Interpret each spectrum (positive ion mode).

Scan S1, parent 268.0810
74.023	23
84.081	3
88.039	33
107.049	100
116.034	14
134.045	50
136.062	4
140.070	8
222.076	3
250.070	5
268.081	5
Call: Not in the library, but it fragments like Phenylacetylaspartic acid (O=C(O)CC(NC(=O)Cc1ccccc1)C(=O)O) offset by +15.9949 = +O. (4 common, 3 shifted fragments) Likely C12H13NO6, observed as [M+H]+. Likely change: an extra oxygen (hydroxylated or oxidized form). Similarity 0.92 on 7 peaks. RT 2.3 min.
Peak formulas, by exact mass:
268.081 = C12H14NO6+ precursor
250.070 = C12H12NO5+ (loss of H2O)
222.076 = C11H12NO4+ (loss of CH2O2)
134.045 = C4H8NO4+ (loss of C8H6O2)
116.034 = C4H6NO3+ (loss of C8H8O3)
107.049 = C7H7O+ (loss of C5H7NO5)
88.039 = C3H6NO2+ (loss of C9H8O4)
74.023 = C2H4NO2+ (loss of C10H10O4)

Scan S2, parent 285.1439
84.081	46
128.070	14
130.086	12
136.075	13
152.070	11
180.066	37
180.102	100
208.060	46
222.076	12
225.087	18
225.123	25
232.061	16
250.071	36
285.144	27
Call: C13H21N2O5+; most likely C13H20N2O5 as [M+H]+. No structure assigned. Class: Carboxylic acids and derivatives. RT 2.5 min.
Peak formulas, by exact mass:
285.144 = C13H21N2O5+ precursor
225.123 = C11H17N2O3+ (loss of C2H4O2)
225.087 = C10H13N2O4+ (loss of C3H8O)
222.076 = C11H12NO4+ (loss of C2H9NO)
208.060 = C10H10NO4+ (loss of C3H11NO)
180.102 = C10H14NO2+ (loss of C3H7NO3)
180.066 = C9H10NO3+ (loss of C4H11NO2)
152.070 = C8H10NO2+ (loss of C5H11NO3)
136.075 = C8H10NO+ (loss of C5H11NO4)
130.086 = C6H12NO2+ (loss of C7H9NO3)
128.070 = C6H10NO2+ (loss of C7H11NO3)
84.081 = C5H10N+
Structure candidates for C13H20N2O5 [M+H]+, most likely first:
13% CC(=O)NC(CCCCNC=C1CCOC1=O)C(=O)O (in silico)
87% other

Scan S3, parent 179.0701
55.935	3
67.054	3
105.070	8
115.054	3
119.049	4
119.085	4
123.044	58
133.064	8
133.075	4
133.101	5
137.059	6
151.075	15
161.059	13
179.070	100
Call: Composition C10H11O3+; not identified further. RT 3.2 min.
Peak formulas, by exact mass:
179.070 = C10H11O3+ precursor
161.059 = C10H9O2+ (loss of H2O)
151.075 = C9H11O2+ (loss of CO)
137.059 = C8H9O2+ (loss of C2H2O)
133.064 = C9H9O+ (loss of CH2O2)
123.044 = C7H7O2+ (loss of C3H4O)
119.049 = C8H7O+ (loss of C2H4O2)
115.054 = C9H7+ (loss of CH2O2 + H2O)
105.070 = C8H9+ (loss of C2H2O3)
67.054 = C5H7+ (loss of C5H4O3)

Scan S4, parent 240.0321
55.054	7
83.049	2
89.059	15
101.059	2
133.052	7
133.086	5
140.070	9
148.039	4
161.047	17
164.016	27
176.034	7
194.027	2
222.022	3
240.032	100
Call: C10H10NO4S+; most likely C10H9NO4S as [M+H]+. No structure assigned. RT 3.2 min.
Peak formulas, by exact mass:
240.032 = C10H10NO4S+ precursor
222.022 = C10H8NO3S+ (loss of H2O)
194.027 = C9H8NO2S+ (loss of CH2O2)
176.034 = C9H6NO3+ (loss of CH4OS)
164.016 = C8H6NOS+ (loss of C2H4O3)
161.047 = C9H7NO2+•
148.039 = C8H6NO2+ (loss of C2H4O2S)
140.070 = C7H10NO2+ (loss of C3O2S)
133.052 = C8H7NO+•
83.049 = C5H7O+ (loss of C5H3NO3S)
55.054 = C4H7+ (loss of C6H3NO4S)
Structure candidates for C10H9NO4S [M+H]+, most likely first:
38% 4-hydroxy-3-methylsulfonyl-1H-quinolin-2-one, CS(=O)(=O)c1c(O)c2ccccc2[nH]c1=O
62% other

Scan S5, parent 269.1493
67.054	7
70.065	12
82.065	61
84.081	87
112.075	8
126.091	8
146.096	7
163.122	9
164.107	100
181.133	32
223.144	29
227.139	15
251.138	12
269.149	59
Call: Composition C13H21N2O4+; not identified further. Class: Carboxylic acids and derivatives. May be an in-source fragment. RT 3.3 min.
Peak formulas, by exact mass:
269.149 = C13H21N2O4+ precursor
251.138 = C13H19N2O3+ (loss of H2O)
227.139 = C11H19N2O3+ (loss of C2H2O)
223.144 = C12H19N2O2+ (loss of CH2O2)
181.133 = C10H17N2O+ (loss of C3H4O3)
164.107 = C10H14NO+ (loss of C3H7NO3)
163.122 = C10H15N2+ (loss of C3H6O4)
146.096 = C10H12N+ (loss of C3H9NO4)
126.091 = C7H12NO+ (loss of C6H9NO3)
112.075 = C6H10NO+ (loss of C7H11NO3)
84.081 = C5H10N+ (loss of C8H11NO4)
82.065 = C5H8N+ (loss of C8H13NO4)
70.065 = C4H8N+ (loss of C9H13NO4)
67.054 = C5H7+

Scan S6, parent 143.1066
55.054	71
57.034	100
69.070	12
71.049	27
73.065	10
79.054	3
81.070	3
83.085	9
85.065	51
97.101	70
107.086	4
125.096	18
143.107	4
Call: Composition C8H15O2+; not identified further. RT 3.4 min.
Peak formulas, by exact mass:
143.107 = C8H15O2+ precursor
125.096 = C8H13O+ (loss of H2O)
97.101 = C7H13+ (loss of CH2O2)
85.065 = C5H9O+ (loss of C3H6O)
83.085 = C6H11+ (loss of C2H4O2)
73.065 = C4H9O+ (loss of C4H6O)
71.049 = C4H7O+ (loss of C4H8O)
69.070 = C5H9+ (loss of C3H6O2)
57.034 = C3H5O+ (loss of C5H10O)
55.054 = C4H7+ (loss of C4H8O2)

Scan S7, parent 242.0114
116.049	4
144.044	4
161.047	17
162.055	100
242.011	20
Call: C9H8NO5S+; most likely C9H7NO5S as [M+H]+. No structure assigned. RT 3.5 min.
Peak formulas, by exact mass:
242.011 = C9H8NO5S+ precursor
162.055 = C9H8NO2+ (loss of SO3)
161.047 = C9H7NO2+•
144.044 = C9H6NO+ (loss of H2O4S)
Structure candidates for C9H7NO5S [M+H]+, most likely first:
18% (8-hydroxyquinolin-5-yl) hydrogen sulfate, O=S(=O)(O)Oc1ccc(O)c2ncccc12
82% other

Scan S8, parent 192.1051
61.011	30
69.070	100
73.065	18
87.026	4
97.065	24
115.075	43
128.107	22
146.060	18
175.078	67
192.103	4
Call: Composition C8H18NO2S+; not identified further. RT 3.5 min.
Peak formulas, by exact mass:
192.103 = C8H18NO2S+ precursor
175.078 = C8H15O2S+ (loss of NH3)
128.107 = C7H14NO+ (loss of CH4OS)
115.075 = C6H11O2+ (loss of C2H7NS)
97.065 = C6H9O+ (loss of C2H9NOS)
73.065 = C4H9O+ (loss of C4H9NOS)
69.070 = C5H9+ (loss of C3H9NO2S)
61.011 = C2H5S+ (loss of C6H13NO2)
Structure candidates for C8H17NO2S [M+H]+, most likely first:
16% 6-(2-aminoethylsulfanyl)hexanoic acid, NCCSCCCCCC(=O)O
5% O=C(O)CCCCCNCCS (in silico)
79% other

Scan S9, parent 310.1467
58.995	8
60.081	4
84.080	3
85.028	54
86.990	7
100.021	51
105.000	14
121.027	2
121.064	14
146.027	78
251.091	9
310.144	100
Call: Unassigned. RT 3.6 min.

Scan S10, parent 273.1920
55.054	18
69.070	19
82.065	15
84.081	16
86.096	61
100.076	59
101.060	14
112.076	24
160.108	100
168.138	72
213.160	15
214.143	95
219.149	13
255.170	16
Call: Unknown. RT 3.6 min.

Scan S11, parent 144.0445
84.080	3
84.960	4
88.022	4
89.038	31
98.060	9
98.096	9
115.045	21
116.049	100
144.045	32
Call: Composition C9H6NO+; not identified further. RT 3.8 min.
Peak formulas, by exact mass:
144.045 = C9H6NO+ precursor
116.049 = C8H6N+ (loss of CO)
89.038 = C7H5+ (loss of C2HNO)

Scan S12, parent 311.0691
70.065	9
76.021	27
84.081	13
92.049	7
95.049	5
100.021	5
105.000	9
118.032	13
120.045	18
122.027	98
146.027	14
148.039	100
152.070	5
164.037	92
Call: C13H15N2O5S+; most likely C13H14N2O5S as [M+H]+. No structure assigned. RT 4.1 min.
Peak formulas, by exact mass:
164.037 = C5H10NO3S+ (loss of C8H5NO2)
152.070 = C8H10NO2+ (loss of C5H5NO3S)
148.039 = C8H6NO2+ (loss of C5H9NO3S)
146.027 = C5H8NO2S+ (loss of C8H7NO3)
122.027 = C3H8NO2S+ (loss of C10H7NO3)
120.045 = C7H6NO+ (loss of C6H9NO4S)
118.032 = C4H8NOS+ (loss of C9H7NO4)
105.000 = C3H5O2S+
100.021 = C4H6NS+
95.049 = C6H7O+
92.049 = C6H6N+
84.081 = C5H10N+
76.021 = C2H6NS+
70.065 = C4H8N+

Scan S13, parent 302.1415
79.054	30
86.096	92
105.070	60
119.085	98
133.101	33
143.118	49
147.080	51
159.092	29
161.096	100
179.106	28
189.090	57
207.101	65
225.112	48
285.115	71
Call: Composition C14H24NO4S+; not identified further. RT 4.2 min.
Peak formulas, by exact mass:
285.115 = C14H21O4S+ (loss of NH3)
225.112 = C12H17O4+ (loss of C2H7NS)
207.101 = C12H15O3+ (loss of C2H9NOS)
189.090 = C12H13O2+ (loss of C2H11NO2S)
179.106 = C11H15O2+ (loss of C3H9NO2S)
161.096 = C11H13O+ (loss of C3H11NO3S)
147.080 = C10H11O+ (loss of C4H13NO3S)
133.101 = C10H13+ (loss of C4H11NO4S)
119.085 = C9H11+ (loss of C5H13NO4S)
105.070 = C8H9+ (loss of C6H15NO4S)
79.054 = C6H7+

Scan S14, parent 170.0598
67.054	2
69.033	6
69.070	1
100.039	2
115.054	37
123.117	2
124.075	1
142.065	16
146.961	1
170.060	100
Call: Composition C11H8NO+; not identified further. RT 4.4 min.
Peak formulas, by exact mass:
170.060 = C11H8NO+ precursor
142.065 = C10H8N+ (loss of CO)
115.054 = C9H7+ (loss of C2HNO)
Structure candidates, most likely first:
6% 2H-indeno[1,2-c]pyrrol-4-one, O=C1c2ccccc2-c2c[nH]cc21 as [M+H]+
5% Indoleacrylic acid, O=C(O)C=Cc1c[nH]c2ccccc12 as [M+H-H2O]+
89% other

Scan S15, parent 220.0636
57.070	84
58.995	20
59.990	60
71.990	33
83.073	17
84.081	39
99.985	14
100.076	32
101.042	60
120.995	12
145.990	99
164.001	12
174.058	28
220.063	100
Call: C8H14NO4S+; most likely C8H13NO4S as [M+H]+. No structure assigned. RT 4.4 min.
Peak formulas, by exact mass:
220.063 = C8H14NO4S+ precursor
174.058 = C7H12NO2S+ (loss of CH2O2)
164.001 = C4H6NO4S+ (loss of C4H8)
145.990 = C4H4NO3S+ (loss of C4H10O)
120.995 = C3H5O3S+ (loss of C5H9NO)
101.042 = C5H9S+ (loss of C3H5NO4)
100.076 = C5H10NO+ (loss of C3H4O3S)
99.985 = C3H2NOS+ (loss of C5H12O3)
84.081 = C5H10N+ (loss of C3H4O4S)
71.990 = C2H2NS+ (loss of C6H12O4)
59.990 = CH2NS+ (loss of C7H12O4)
58.995 = C2H3S+ (loss of C6H11NO4)
57.070 = C4H9+ (loss of C4H5NO4S)

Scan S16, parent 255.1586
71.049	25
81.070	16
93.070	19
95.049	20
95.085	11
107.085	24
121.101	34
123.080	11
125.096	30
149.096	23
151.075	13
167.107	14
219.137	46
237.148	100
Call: Level 3: related to the [M+H]+ ion of 3-(5,6-dihydroxyheptyl)-4-methyl-2H-furan-5-one, CC1=C(CCCCC(O)C(C)O)COC1=O, with +C2H2 (+26.0157 Da). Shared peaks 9, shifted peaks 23. Ion C14H23O4+, neutral C14H22O4. The link is tentative. RT 4.5 min.
Peak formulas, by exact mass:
237.148 = C14H21O3+ (loss of H2O)
219.137 = C14H19O2+ (loss of 2 H2O)
167.107 = C10H15O2+ (loss of C4H8O2)
151.075 = C9H11O2+ (loss of C5H12O2)
149.096 = C10H13O+ (loss of C4H10O3)
125.096 = C8H13O+ (loss of C6H10O3)
123.080 = C8H11O+ (loss of C6H12O3)
121.101 = C9H13+ (loss of C5H10O4)
107.085 = C8H11+ (loss of C6H12O4)
95.085 = C7H11+ (loss of C7H12O4)
95.049 = C6H7O+ (loss of C8H16O3)
93.070 = C7H9+ (loss of C7H14O4)
81.070 = C6H9+ (loss of C8H14O4)
71.049 = C4H7O+ (loss of C10H16O3)

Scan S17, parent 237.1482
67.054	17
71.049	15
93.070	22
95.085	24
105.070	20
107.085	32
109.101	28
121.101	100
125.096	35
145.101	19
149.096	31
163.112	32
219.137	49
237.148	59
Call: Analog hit: FA 18:4;O | [M+H]+ | delta -56.0626 | -C4H8. (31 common, 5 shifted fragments) Likely C14H20O3, observed as [M+H]+. The formula is firmer than the structure. Possibly an in-source product of S16. RT 4.5 min.
Peak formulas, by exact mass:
237.148 = C14H21O3+ precursor
219.137 = C14H19O2+ (loss of H2O)
163.112 = C11H15O+ (loss of C3H6O2)
149.096 = C10H13O+ (loss of C4H8O2)
145.101 = C11H13+ (loss of C3H8O3)
125.096 = C8H13O+ (loss of C6H8O2)
121.101 = C9H13+ (loss of C5H8O3)
109.101 = C8H13+ (loss of C6H8O3)
107.085 = C8H11+ (loss of C6H10O3)
105.070 = C8H9+ (loss of C6H12O3)
95.085 = C7H11+ (loss of C7H10O3)
93.070 = C7H9+ (loss of C7H12O3)
71.049 = C4H7O+ (loss of C10H14O2)
67.054 = C5H7+ (loss of C9H14O3)

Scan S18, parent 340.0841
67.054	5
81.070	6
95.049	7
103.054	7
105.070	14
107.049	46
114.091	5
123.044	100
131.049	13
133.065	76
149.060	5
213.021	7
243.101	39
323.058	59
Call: C15H18NO6S+; most likely C15H14O6S as [M+NH4]+. No structure assigned. RT 4.6 min.
Peak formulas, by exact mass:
323.058 = C15H15O6S+ (loss of NH3)
243.101 = C15H15O3+ (loss of H3NO3S)
213.021 = C9H9O4S+ (loss of C6H9NO2)
149.060 = C9H9O2+ (loss of C6H9NO4S)
133.065 = C9H9O+
131.049 = C9H7O+
123.044 = C7H7O2+
107.049 = C7H7O+
105.070 = C8H9+
103.054 = C8H7+
95.049 = C6H7O+
81.070 = C6H9+
67.054 = C5H7+
Structure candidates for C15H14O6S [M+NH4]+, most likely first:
15% O=S(=O)(O)Oc1ccc(C2COc3cc(O)ccc3C2)cc1
4% O=S(=O)(O)Oc1cccc(C2COc3cc(O)ccc3C2)c1 (in silico)
81% other

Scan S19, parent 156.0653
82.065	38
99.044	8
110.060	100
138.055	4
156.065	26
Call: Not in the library, but it fragments like ACPD (NC1(C(=O)O)CCC(C(=O)O)C1) offset by -18.0106 = -H2O. (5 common, 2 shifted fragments) That gives C7H10NO3+. Reads as water lost: an anhydro form, or an in-source dehydration ion of the same compound. The link is tentative. RT 4.6 min.
Peak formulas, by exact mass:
156.065 = C7H10NO3+ precursor
138.055 = C7H8NO2+ (loss of H2O)
110.060 = C6H8NO+ (loss of CH2O2)
82.065 = C5H8N+ (loss of C2H2O3)

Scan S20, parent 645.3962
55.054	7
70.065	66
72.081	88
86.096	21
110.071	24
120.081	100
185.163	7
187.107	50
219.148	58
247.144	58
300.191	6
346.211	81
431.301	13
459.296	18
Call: C33H53N6O7+; most likely C33H52N6O7 as [M+H]+. No structure assigned. Class: Polypeptides. RT 4.6 min.
Peak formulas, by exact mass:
459.296 = C25H39N4O4+ (loss of C8H14N2O3)
431.301 = C24H39N4O3+
346.211 = C19H28N3O3+
300.191 = C14H26N3O4+
247.144 = C14H19N2O2+
219.148 = C13H19N2O+
187.107 = C8H15N2O3+
120.081 = C8H10N+
110.071 = C5H8N3+
86.096 = C5H12N+
72.081 = C4H10N+
70.065 = C4H8N+
55.054 = C4H7+

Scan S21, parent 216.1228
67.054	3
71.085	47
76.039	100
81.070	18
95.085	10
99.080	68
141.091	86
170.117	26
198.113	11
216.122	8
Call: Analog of 3-oxo-C8-homoserine lactone (CCCCCC(=O)CC(=O)NC1CCOC1=O); mass difference -26.0157, -C2H2. 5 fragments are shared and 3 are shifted. Ion C10H18NO4+, neutral C10H17NO4. The link is tentative. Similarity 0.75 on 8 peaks. RT 4.6 min.
Peak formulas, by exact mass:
216.122 = C10H18NO4+ precursor
198.113 = C10H16NO3+ (loss of H2O)
170.117 = C9H16NO2+ (loss of CH2O2)
141.091 = C8H13O2+ (loss of C2H5NO2)
99.080 = C6H11O+ (loss of C4H7NO3)
95.085 = C7H11+ (loss of C3H7NO4)
76.039 = C2H6NO2+ (loss of C8H12O2)
71.085 = C5H11+ (loss of C5H7NO4)
67.054 = C5H7+ (loss of C5H11NO4)

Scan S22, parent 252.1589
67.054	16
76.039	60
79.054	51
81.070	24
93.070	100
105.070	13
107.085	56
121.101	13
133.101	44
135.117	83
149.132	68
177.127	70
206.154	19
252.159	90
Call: Level 3: related to the [M+H-H2O]+ ion of Dihydrojasmonic Acid, CCCCCC1C(=O)CCC1CC(=O)O, with +C2H3NO (+57.0215 Da). (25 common, 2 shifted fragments) That gives C14H22NO3+. Suggests a glycine residue added. The formula is firmer than the structure. RT 4.6 min.
Peak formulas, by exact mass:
252.159 = C14H22NO3+ precursor
206.154 = C13H20NO+ (loss of CH2O2)
177.127 = C12H17O+ (loss of C2H5NO2)
149.132 = C11H17+ (loss of C3H5NO3)
135.117 = C10H15+ (loss of C4H7NO3)
133.101 = C10H13+ (loss of C4H9NO3)
121.101 = C9H13+ (loss of C5H9NO3)
107.085 = C8H11+ (loss of C6H11NO3)
105.070 = C8H9+ (loss of C6H13NO3)
93.070 = C7H9+ (loss of C7H13NO3)
81.070 = C6H9+ (loss of C8H13NO3)
79.054 = C6H7+ (loss of C8H15NO3)
67.054 = C5H7+ (loss of C9H15NO3)

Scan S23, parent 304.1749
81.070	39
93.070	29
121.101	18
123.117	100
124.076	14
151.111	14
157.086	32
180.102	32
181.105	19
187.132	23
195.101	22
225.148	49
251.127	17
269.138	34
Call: C14H26NO6+; most likely C14H22O6 as [M+NH4]+. No structure assigned. RT 4.9 min.
Peak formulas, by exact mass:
269.138 = C14H21O5+ (loss of H2O + NH3)
251.127 = C14H19O4+ (loss of 2 H2O + NH3)
225.148 = C13H21O3+ (loss of CH5NO3)
195.101 = C11H15O3+ (loss of C3H11NO3)
187.132 = C10H19O3+ (loss of C4H7NO3)
157.086 = C8H13O3+ (loss of C6H13NO3)
151.111 = C10H15O+ (loss of C4H11NO5)
123.117 = C9H15+ (loss of C5H11NO6)
121.101 = C9H13+ (loss of C5H13NO6)
93.070 = C7H9+
81.070 = C6H9+

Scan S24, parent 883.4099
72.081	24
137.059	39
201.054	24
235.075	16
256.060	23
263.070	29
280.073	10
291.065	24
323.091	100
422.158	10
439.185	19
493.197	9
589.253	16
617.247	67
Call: Unknown. RT 5.0 min.

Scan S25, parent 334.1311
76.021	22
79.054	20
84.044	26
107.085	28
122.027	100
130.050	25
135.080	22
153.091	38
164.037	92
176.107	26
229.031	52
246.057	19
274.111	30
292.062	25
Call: C14H24NO6S+; most likely C14H23NO6S as [M+H]+. No structure assigned. Class: Carboxylic acids and derivatives. RT 5.0 min.
Peak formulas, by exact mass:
274.111 = C12H20NO4S+ (loss of C2H4O2)
246.057 = C13H12NO2S+ (loss of CH12O4)
176.107 = C11H14NO+ (loss of C3H10O5S)
164.037 = C5H10NO3S+ (loss of C9H14O3)
153.091 = C9H13O2+ (loss of C5H11NO4S)
135.080 = C9H11O+ (loss of C5H13NO5S)
130.050 = C5H8NO3+
122.027 = C3H8NO2S+
107.085 = C8H11+
84.044 = C4H6NO+
79.054 = C6H7+
76.021 = C2H6NS+
Structure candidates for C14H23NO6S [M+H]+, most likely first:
8% CC(=O)NC(CSC1CC(=O)OC1CCCCCO)C(=O)O
3% CCCCC(O)C1OC(=O)CC1SCC(NC(C)=O)C(=O)O (in silico)
89% other

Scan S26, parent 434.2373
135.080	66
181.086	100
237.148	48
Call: C20H36NO9+; most likely C20H32O9 as [M+NH4]+. No structure assigned. RT 5.1 min.
Peak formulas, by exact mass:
237.148 = C14H21O3+ (loss of C6H15NO6)
181.086 = C10H13O3+
135.080 = C9H11O+

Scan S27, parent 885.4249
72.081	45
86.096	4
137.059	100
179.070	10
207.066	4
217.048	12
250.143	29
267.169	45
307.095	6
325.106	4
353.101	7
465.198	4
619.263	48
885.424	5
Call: No annotation. RT 5.2 min.

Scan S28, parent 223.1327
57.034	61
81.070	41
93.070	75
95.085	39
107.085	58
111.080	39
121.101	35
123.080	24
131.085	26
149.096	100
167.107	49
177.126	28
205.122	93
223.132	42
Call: Composition C13H19O3+; not identified further. RT 5.2 min.
Peak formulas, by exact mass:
223.132 = C13H19O3+ precursor
205.122 = C13H17O2+ (loss of H2O)
177.126 = C12H17O+ (loss of CH2O2)
167.107 = C10H15O2+ (loss of C3H4O)
149.096 = C10H13O+ (loss of C3H6O2)
131.085 = C10H11+ (loss of C3H8O3)
123.080 = C8H11O+ (loss of C5H8O2)
121.101 = C9H13+ (loss of C4H6O3)
111.080 = C7H11O+ (loss of C6H8O2)
107.085 = C8H11+ (loss of C5H8O3)
95.085 = C7H11+ (loss of C6H8O3)
93.070 = C7H9+ (loss of C6H10O3)
81.070 = C6H9+ (loss of C7H10O3)
57.034 = C3H5O+ (loss of C10H14O2)

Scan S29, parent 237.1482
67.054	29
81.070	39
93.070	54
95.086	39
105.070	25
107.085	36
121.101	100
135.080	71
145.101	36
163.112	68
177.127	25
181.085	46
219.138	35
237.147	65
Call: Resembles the [M+H-2H2O]+ spectrum of FA 18:2;O3 (m/z 293.2111); the precursor differs by -C4H8. (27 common, 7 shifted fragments) Ion formula C14H21O3+. The link is tentative. RT 5.3 min.
Peak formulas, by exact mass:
237.147 = C14H21O3+ precursor
219.138 = C14H19O2+ (loss of H2O)
163.112 = C11H15O+ (loss of C3H6O2)
145.101 = C11H13+ (loss of C3H8O3)
135.080 = C9H11O+ (loss of C5H10O2)
121.101 = C9H13+ (loss of C5H8O3)
107.085 = C8H11+ (loss of C6H10O3)
105.070 = C8H9+ (loss of C6H12O3)
95.086 = C7H11+ (loss of C7H10O3)
93.070 = C7H9+ (loss of C7H12O3)
81.070 = C6H9+ (loss of C8H12O3)
67.054 = C5H7+ (loss of C9H14O3)

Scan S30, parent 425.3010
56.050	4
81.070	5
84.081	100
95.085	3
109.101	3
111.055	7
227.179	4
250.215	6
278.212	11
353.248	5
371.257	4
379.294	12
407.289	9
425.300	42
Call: Formula C23H40N2O5 ([M+H]+), rings plus double bonds: 5. No structure assigned. RT 5.3 min.
Peak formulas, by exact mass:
425.300 = C23H41N2O5+ precursor
407.289 = C23H39N2O4+ (loss of H2O)
379.294 = C22H39N2O3+ (loss of CH2O2)
278.212 = C17H28NO2+ (loss of C6H13NO3)
250.215 = C16H28NO+ (loss of C7H13NO4)
227.179 = C17H23+ (loss of C6H18N2O5)
111.055 = C5H7N2O+
84.081 = C5H10N+
81.070 = C6H9+

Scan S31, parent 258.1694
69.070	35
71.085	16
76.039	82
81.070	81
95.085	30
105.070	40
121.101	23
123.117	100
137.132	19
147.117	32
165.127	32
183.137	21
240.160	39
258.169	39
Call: Composition C13H24NO4+; not identified further. Class: Carboxylic acids and derivatives. RT 5.3 min.
Peak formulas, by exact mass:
258.169 = C13H24NO4+ precursor
240.160 = C13H22NO3+ (loss of H2O)
183.137 = C11H19O2+ (loss of C2H5NO2)
165.127 = C11H17O+ (loss of C2H7NO3)
147.117 = C11H15+ (loss of C2H9NO4)
137.132 = C10H17+ (loss of C3H7NO4)
123.117 = C9H15+ (loss of C4H9NO4)
121.101 = C9H13+ (loss of C4H11NO4)
105.070 = C8H9+ (loss of C5H15NO4)
95.085 = C7H11+ (loss of C6H13NO4)
81.070 = C6H9+ (loss of C7H15NO4)
76.039 = C2H6NO2+ (loss of C11H18O2)
71.085 = C5H11+ (loss of C8H13NO4)
69.070 = C5H9+ (loss of C8H15NO4)

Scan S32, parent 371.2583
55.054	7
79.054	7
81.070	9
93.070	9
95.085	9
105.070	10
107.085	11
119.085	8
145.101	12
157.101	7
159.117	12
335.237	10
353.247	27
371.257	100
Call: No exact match. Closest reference: Iloprost, CC#CCC(C)C(O)C=CC1C(O)CC2CC(=CCCCC(=O)O)CC21 ([M+H-H2O]+ 343.2268), shifted by +28.0313 (+C2H4). 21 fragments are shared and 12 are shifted. That gives C24H35O3+. The link is tentative. RT 5.4 min.
Peak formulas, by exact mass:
371.257 = C24H35O3+ precursor
353.247 = C24H33O2+ (loss of H2O)
335.237 = C24H31O+ (loss of 2 H2O)
159.117 = C12H15+
157.101 = C12H13+
145.101 = C11H13+
119.085 = C9H11+
107.085 = C8H11+
105.070 = C8H9+
95.085 = C7H11+
93.070 = C7H9+
81.070 = C6H9+
79.054 = C6H7+
55.054 = C4H7+

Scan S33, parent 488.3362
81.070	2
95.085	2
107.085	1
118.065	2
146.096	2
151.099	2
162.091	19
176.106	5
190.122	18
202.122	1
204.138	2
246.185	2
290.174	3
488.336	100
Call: The ion is best explained as C29H46NO5+. RT 5.6 min.
Peak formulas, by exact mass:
488.336 = C29H46NO5+ precursor
290.174 = C17H24NO3+ (loss of C12H22O2)
246.185 = C16H24NO+
204.138 = C13H18NO+
202.122 = C13H16NO+
190.122 = C12H16NO+
176.106 = C11H14NO+
162.091 = C10H12NO+
151.099 = C9H13NO+•
146.096 = C10H12N+
118.065 = C8H8N+
107.085 = C8H11+
95.085 = C7H11+
81.070 = C6H9+

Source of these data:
Organism: Mus musculus
Acquired on: Q Exactive
Preparation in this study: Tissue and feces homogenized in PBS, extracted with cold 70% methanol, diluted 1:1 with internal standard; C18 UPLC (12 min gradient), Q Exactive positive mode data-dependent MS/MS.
Material: feces
Genotype: wild type
Extract: 70% methanol
Data set: BAAT knockout mouse metabolome
